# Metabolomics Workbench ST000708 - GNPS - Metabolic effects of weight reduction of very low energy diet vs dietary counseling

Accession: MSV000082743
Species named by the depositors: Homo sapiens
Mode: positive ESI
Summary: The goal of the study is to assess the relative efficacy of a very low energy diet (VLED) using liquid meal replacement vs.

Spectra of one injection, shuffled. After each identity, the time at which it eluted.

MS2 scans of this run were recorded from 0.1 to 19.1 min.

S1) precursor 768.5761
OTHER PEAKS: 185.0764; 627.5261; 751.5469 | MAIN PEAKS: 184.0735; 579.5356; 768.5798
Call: Lipid: PG 34:0 (C40H79O10P, [M+NH4]+). It comes off at 6.4 min.
Assigned peaks: 768.5798: precursor; 751.5469: C40H80O10P+ loss of NH3; 579.5356: C37H71O4+

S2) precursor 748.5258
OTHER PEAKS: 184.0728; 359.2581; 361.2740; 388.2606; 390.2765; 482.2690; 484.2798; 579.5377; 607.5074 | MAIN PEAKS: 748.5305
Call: Ion formula C43H75NO7P+; adduct and structure open. Class: Glycerophospholipids. Confidence 1.00. It comes off at 6.3 min.
Assigned peaks: 748.5305: precursor; 607.5074: C41H67O3+; 484.2798: C25H43NO6P+; 482.2690: C25H41NO6P+; 361.2740: C23H37O3+; 359.2581: C23H35O3+; 184.0728: C5H15NO4P+

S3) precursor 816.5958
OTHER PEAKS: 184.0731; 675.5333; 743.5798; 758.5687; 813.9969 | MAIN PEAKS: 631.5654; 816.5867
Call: Lipid: PC O-40:8 (C48H82NO7P, [M+H]+). It comes off at 6.5 min.
Assigned peaks: 816.5867: precursor; 631.5654: C41H75O4+; 184.0731: C5H15NO4P+

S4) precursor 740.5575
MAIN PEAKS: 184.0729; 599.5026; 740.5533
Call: Ion formula C42H79NO7P+; adduct and structure open. Confidence 0.91. It comes off at 6.0 min.
Assigned peaks: 740.5533: precursor; 599.5026: C39H67O4+; 184.0729: C5H15NO4P+

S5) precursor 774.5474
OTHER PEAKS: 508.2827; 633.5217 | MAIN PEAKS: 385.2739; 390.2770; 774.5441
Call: Likely formula C45H76NO7P ([M+H]+, ion C45H77NO7P+). Class: Glycerophospholipids. Confidence 1.00. It comes off at 6.7 min.
Assigned peaks: 774.5441: precursor; 508.2827: C27H43NO6P+; 385.2739: C25H37O3+

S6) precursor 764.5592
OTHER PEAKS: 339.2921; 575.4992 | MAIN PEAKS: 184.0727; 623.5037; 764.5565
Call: ether phosphatidylcholine; PC O-36:6; C44H78NO7P; [M+H]+. It comes off at 6.1 min.
Assigned peaks: 764.5565: precursor; 575.4992: C37H67O4+; 184.0727: C5H15NO4P+

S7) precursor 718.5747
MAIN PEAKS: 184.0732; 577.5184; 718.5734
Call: [M+H]+ of PC O-32:1, C40H80NO7P (rule-based lipid annotation). It comes off at 6.8 min.
Assigned peaks: 718.5734: precursor; 577.5184: C37H69O4+; 184.0732: C5H15NO4P+

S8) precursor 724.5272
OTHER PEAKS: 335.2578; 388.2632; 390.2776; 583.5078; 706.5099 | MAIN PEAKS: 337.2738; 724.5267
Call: Likely formula C41H74NO7P ([M+H]+, ion C41H75NO7P+). Class: Glycerophospholipids. Confidence 0.99. It comes off at 6.4 min.
Assigned peaks: 724.5267: precursor; 583.5078: C39H67O3+; 337.2738: C21H37O3+; 335.2578: C21H35O3+

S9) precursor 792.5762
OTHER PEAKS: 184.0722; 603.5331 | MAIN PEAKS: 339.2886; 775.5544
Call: Likely formula C42H79O10P ([M+NH4]+, ion C42H83NO10P+). Class: Glycerophospholipids. Confidence 0.96. It comes off at 5.7 min.
Assigned peaks: 603.5331: C39H71O4+; 339.2886: C21H39O3+; 184.0722: C5H15NO4P+

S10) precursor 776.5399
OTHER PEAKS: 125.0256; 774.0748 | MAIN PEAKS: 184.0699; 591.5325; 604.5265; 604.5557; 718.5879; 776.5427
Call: [M+H]+ of PS 35:1, C41H78NO10P (rule-based lipid annotation). It comes off at 6.1 min.
Assigned peaks: 776.5427: precursor; 591.5325: C38H71O4+

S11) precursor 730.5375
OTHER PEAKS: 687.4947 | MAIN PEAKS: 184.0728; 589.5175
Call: Ion formula C40H77NO8P+; adduct and structure open. Class: Glycerophospholipids. Confidence 0.99. It comes off at 6.6 min.
Assigned peaks: 687.4947: C38H72O8P+ loss of C2H5N; 589.5175: C38H69O4+; 184.0728: C5H15NO4P+

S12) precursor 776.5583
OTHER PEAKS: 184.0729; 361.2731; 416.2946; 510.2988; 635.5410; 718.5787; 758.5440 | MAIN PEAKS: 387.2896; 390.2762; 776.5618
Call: Ion formula C45H79NO7P+; adduct and structure open. Class: Glycerophospholipids. Confidence 0.99. It comes off at 6.8 min.
Assigned peaks: 776.5618: precursor; 758.5440: C45H77NO6P+ loss of H2O; 635.5410: C43H71O3+; 510.2988: C27H45NO6P+; 390.2762: C20H41NO4P+; 387.2896: C25H39O3+; 361.2731: C23H37O3+; 184.0729: C5H15NO4P+

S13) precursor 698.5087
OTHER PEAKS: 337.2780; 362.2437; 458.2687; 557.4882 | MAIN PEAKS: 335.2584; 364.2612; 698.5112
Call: Likely formula C39H72NO7P ([M+H]+, ion C39H73NO7P+). Class: Glycerophospholipids. Confidence 1.00. It comes off at 6.3 min.
Assigned peaks: 698.5112: precursor; 458.2687: C23H41NO6P+; 362.2437: C18H37NO4P+; 337.2780: C24H35N+•; 335.2584: C21H35O3+

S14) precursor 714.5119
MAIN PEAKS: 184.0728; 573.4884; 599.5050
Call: Ion formula C39H73NO8P+; adduct and structure open. Class: Glycerophospholipids. Confidence 0.95. It comes off at 5.9 min.
Assigned peaks: 573.4884: C37H65O4+; 184.0728: C5H15NO4P+

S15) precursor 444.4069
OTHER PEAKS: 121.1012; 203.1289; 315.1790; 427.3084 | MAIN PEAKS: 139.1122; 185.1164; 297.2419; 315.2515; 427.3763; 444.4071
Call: Likely formula C26H50O4 ([M+NH4]+, ion C26H54NO4+). Class: Fatty Acyls. Confidence 0.99. It comes off at 5.6 min.
Possible structures for C26H50O4 [M+NH4]+ (probability): Dioctyl sebacate, CCCCCCCCOC(=O)CCCCCCCCC(=O)OCCCCCCCC 0.30; bis (2ethylhexyl) sebacate, CCCCC(CC)COC(=O)CCCCCCCCC(=O)OCC(CC)CCCC 0.09; bis(6-methylheptyl) decanedioate, CC(C)CCCCCOC(=O)CCCCCCCCC(=O)OCCCCCC(C)C 0.07; none of these 0.54
Assigned peaks: 444.4071: precursor; 427.3763: C26H51O4+ loss of NH3; 315.2515: C18H35O4+; 203.1289: C10H19O4+; 185.1164: C10H17O3+; 139.1122: C9H15O+; 121.1012: C9H13+

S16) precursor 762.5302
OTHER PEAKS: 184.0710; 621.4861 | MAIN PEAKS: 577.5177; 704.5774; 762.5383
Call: PS 34:1, C40H76NO10P, [M+H]+; phosphatidylserine by its class-specific fragments. It comes off at 5.8 min.
Assigned peaks: 621.4861: C34H70O7P+; 577.5177: C37H69O4+

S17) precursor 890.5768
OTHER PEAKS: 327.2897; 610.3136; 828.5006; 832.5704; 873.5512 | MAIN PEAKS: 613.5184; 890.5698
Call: phosphatidylinositol; PI 37:4; C46H81O13P; [M+NH4]+. It comes off at 5.7 min.
Assigned peaks: 890.5698: precursor; 873.5512: C46H82O13P+ loss of NH3; 832.5704: C44H83NO11P+ loss of C2H2O2; 828.5006: C43H75NO12P+ loss of C3H10O; 613.5184: C40H69O4+; 327.2897: C20H39O3+

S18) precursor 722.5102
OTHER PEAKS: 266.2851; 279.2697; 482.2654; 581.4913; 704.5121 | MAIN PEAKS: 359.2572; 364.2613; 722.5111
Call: Likely formula C41H72NO7P ([M+H]+, ion C41H73NO7P+). Class: Glycerophospholipids. Confidence 0.99. It comes off at 6.3 min.
Assigned peaks: 722.5111: precursor; 581.4913: C39H65O3+; 482.2654: C25H41NO6P+; 359.2572: C23H35O3+; 279.2697: C19H35O+; 266.2851: C18H36N+

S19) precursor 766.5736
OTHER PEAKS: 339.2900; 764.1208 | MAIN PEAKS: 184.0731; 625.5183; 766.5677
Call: Lipid: PC O-36:5 (C44H80NO7P, [M+H]+). It comes off at 6.5 min.
Assigned peaks: 766.5677: precursor; 339.2900: C21H39O3+; 184.0731: C5H15NO4P+

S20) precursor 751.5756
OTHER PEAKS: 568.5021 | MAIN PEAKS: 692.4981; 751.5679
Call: [M+Na]+ of SM 36:2;O2, C41H81N2O6P. Confidence 0.99. It comes off at 6.0 min.
Assigned peaks: 751.5679: precursor; 692.4981: C38H72NNaO6P+ loss of C3H9N
